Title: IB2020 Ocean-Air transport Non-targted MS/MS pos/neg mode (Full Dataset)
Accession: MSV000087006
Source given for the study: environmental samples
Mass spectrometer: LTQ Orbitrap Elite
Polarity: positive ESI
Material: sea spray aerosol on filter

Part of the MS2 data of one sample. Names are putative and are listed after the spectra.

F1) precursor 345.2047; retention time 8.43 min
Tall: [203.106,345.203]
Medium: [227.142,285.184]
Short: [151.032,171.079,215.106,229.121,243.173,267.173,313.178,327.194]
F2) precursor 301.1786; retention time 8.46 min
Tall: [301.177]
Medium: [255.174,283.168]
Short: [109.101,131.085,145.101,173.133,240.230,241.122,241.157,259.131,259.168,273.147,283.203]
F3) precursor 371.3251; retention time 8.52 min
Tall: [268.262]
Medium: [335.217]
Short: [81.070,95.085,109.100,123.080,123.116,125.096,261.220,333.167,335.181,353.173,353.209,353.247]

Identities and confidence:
F1 (345.2047): C21H29O4+; most likely C21H28O4 as [M+H]+. No structure assigned.
Candidates for C21H28O4 [M+H]+, with the chance of each: Methyl 15-hydroxy-7-oxodehydroabietate, COC(=O)C1(C)CCCC2(C)c3ccc(C(C)(C)O)cc3C(=O)CC12 38%; COC(=O)C1(C)CCCC2(C)c3cc(OC)c(C(C)=O)cc3CCC12 27%; COC(=O)C1(C)CCCC2(C)c3cc(O)c(C(C)C)cc3C(=O)CC12 5%; none of these 30%
F2 (301.1786): Composition C19H25O3+; not identified further.
F3 (371.3251): Composition C21H43N2O3+; not identified further. (p = 1.00)
